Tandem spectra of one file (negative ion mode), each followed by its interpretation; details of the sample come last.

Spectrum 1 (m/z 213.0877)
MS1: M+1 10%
≤ 10 %: 82.0289 [C4H4NO-]	97.0397 [C4H5N2O-]	98.0238 [C4H4NO2-]	124.0760 [C7H10NO-]	126.0430	127.0505 [C5H7N2O2-]	151.0872 [C8H11N2O-]	195.0782 | > 10 %: 169.0976 [C8H13N2O2-]	213.0878 [C9H13N2O4- (precursor)]
Result: Ion formula C9H13N2O4-; adduct and structure open. Retention 1.7 min. CE 57.

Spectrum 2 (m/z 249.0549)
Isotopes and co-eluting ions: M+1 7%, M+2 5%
≤ 10 %: 124.0273	245.9586 | > 10 %: 80.9643 [HO3S-]	167.0825 [C8H11N2O2-]	249.0553 [C8H13N2O5S- (precursor)]
Result: Likely formula C8H14N2O5S ([M-H]-, ion C8H13N2O5S-). Retention 1.8 min. CE 57.
Ranked candidates for C8H14N2O5S [M-H]-: 16% CC(C)C1NC(=O)C(CS(=O)(=O)O)NC1=O (in silico); 84% other

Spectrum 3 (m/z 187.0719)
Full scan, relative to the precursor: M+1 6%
> 10 %: 71.0878	79.9565	83.0243 [C3H3N2O-]	84.0088 [C3H2NO2-]	94.0038	99.0191 [C3H3N2O2-]	104.9432	111.0191 [C4H3N2O2-]	113.0349 [C4H5N2O2-]	125.1165	136.1079	143.0452 [C5H7N2O3-]
Result: Ion formula C7H11N2O4-; adduct and structure open. Retention 1.8 min. CE 57.

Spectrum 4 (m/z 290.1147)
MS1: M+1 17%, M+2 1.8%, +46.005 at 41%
≤ 10 %: 83.0237 [C3H3N2O-]	84.0082 [C3H2NO2-]	85.0403 [C3H5N2O-]	97.0399 [C4H5N2O-]	99.0189 [C3H3N2O2-]	111.0192 [C4H3N2O2-]	119.0493 [C8H7O-]	141.0663 [C6H9N2O2-]	167.0461 [C7H7N2O3-]	196.0720 [C8H10N3O3-]	206.7562	219.0777 [C11H11N2O3-]	227.1033 | > 10 %: 61.9874	113.0348 [C4H5N2O2-]	125.0348 [C5H5N2O2-]	184.0720 [C7H10N3O3-]	290.1149 [C14H16N3O4- (precursor)]
Result: Ion formula C14H16N3O4-; adduct and structure open. Likely class: Carboxylic acids and derivatives. Retention 1.9 min. CE 57.

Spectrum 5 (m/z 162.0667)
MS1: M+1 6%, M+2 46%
≤ 10 %: 91.0291 [C5H3N2-] | > 10 %: 118.0402 [C6H4N3-]	162.0666 [C8H8N3O- (precursor)]
Result: Best ion formula, uncertain: C8H8N3O-. Retention 1.7 min. CE 57.

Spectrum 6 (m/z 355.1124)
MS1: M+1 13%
≤ 10 %: 158.1549	196.0680	206.2188	206.7555 | > 10 %: 68.9948 [CF3-]	112.9848 [C2F3O2-]
Result: Likely formula C11H18N2O4 ([M+CF3COO]-, ion C13H18F3N2O6-). This ion alone may not settle the call. Retention 1.6 min. CE 57.

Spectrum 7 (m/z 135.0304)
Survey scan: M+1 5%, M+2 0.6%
≤ 10 %: 66.0087 | > 10 %: 65.0135 [C3HN2-]	92.0245 [C4H2N3-]	135.0305 [C5H3N4O- (precursor)]
Result: Likely formula C5H4N4O ([M-H]-, ion C5H3N4O-). Retention 1.7 min. CE 57.
Ranked candidates for C5H4N4O [M-H]-: 26% Hypoxanthine, Oc1ncnc2nc[nH]c12; 16% Allopurinol, Oc1ncnc2n[nH]cc12; 5% 2-Hydroxypurine, O=c1ncc2[nH]cnc2[nH]1; 53% other

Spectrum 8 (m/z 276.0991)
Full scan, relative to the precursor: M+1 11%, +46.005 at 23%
≤ 10 %: 96.0080 [C4H2NO2-]	109.0399 [C5H5N2O-]	152.0453 [C6H6N3O2-]	153.0300 [C6H5N2O3-]	162.0548 [C9H8NO2-] | > 10 %: 98.0243 [C4H4NO2-]	111.0193 [C4H3N2O2-]	170.0564 [C6H8N3O3-]	276.0988 [C13H14N3O4- (precursor)]
Result: Likely formula C13H15N3O4 ([M-H]-, ion C13H14N3O4-). Likely class: Carboxylic acids and derivatives. Retention 1.7 min. CE 57.
Ranked candidates for C13H15N3O4 [M-H]-: 18% NC(=O)CC1NC(=O)C(Cc2ccc(O)cc2)NC1=O (in silico); 3% O=C1CNC(=O)C(Cc2ccc(O)cc2)NC(=O)CN1 (in silico); 79% other

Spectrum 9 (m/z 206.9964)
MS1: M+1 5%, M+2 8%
≤ 10 %: 71.0491 [C4H7O-] | > 10 %: 79.9564	80.9642 [HO3S-]	206.9963 [C6H7O6S- (precursor)]
Result: Likely formula C6H8O6S ([M-H]-, ion C6H7O6S-). Retention 1.7 min. CE 57.
Ranked candidates for C6H8O6S [M-H]-: 10% furaneol sulfate, CC1=C(OS(=O)(=O)O)C(=O)C(C)O1; 8% 4.5-Dimethyl-3-hydroxy-2,5-dihydrofuran-2-one sulfate, CC1=C(OS(=O)(=O)O)C(=O)OC1C; 82% other

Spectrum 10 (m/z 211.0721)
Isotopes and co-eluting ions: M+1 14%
≤ 10 %: 70.0289 [C3H4NO-]	80.9641	113.9520	138.0556 [C7H8NO2-]	149.0712 [C8H9N2O-] | > 10 %: 167.0819 [C8H11N2O2-]	211.0721 [C9H11N2O4- (precursor)]
Result: Ion formula C9H11N2O4-; adduct and structure open. Retention 1.8 min. CE 57.

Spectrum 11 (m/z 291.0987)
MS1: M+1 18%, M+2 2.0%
≤ 10 %: 53.9091	70.9940	71.0127 [C3H3O2-]	83.0238 [C3H3N2O-]	92.9602	113.0346 [C4H5N2O2-]	124.0273	131.0165	141.0663 [C6H9N2O2-]	185.0573 [C7H9N2O4-]	197.0565 [C8H9N2O4-]	247.1090 [C13H15N2O3-] | > 10 %: 119.0495 [C8H7O-]	125.0351 [C5H5N2O2-]	291.0985 [C14H15N2O5- (precursor)]
Result: Likely formula C14H16N2O5 ([M-H]-, ion C14H15N2O5-). Retention 1.9 min. CE 57.
Ranked candidates for C14H16N2O5 [M-H]-: 21% O=C(O)CCC1NC(=O)C(Cc2ccc(O)cc2)NC1=O (in silico); 79% other

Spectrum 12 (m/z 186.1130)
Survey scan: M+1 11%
> 10 %: 115.0758 [C6H11O2-]	124.1124 [C8H14N-]	142.0869 [C7H12NO2-]	186.1132 [C9H16NO3- (precursor)]
Result: Likely formula C9H17NO3 ([M-H]-, ion C9H16NO3-). Likely class: Carboxylic acids and derivatives. Retention 1.8 min. CE 57.
Ranked candidates for C9H17NO3 [M-H]-: 50% 4-methyl-2-(2-oxopropylamino)pentanoic acid, CC(=O)CNC(CC(C)C)C(=O)O; 5% 3-methyl-2-(2-oxopropylamino)pentanoic acid, CCC(C)C(NCC(C)=O)C(=O)O; 45% other

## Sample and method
Acquired on: Thermo Q Exactive HF hybrid Orbitrap
Study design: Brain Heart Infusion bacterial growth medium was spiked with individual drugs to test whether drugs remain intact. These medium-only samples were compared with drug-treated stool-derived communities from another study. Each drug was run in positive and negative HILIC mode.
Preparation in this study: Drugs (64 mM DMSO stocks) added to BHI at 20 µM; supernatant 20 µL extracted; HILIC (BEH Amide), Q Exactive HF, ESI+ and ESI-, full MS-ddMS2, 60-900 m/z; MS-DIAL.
Medium: Brain Heart Infusion
Treatment: Granisetronhydrochloride
Run type: medium control
Material: bacterial growth medium
Dose: 20 µM
Study: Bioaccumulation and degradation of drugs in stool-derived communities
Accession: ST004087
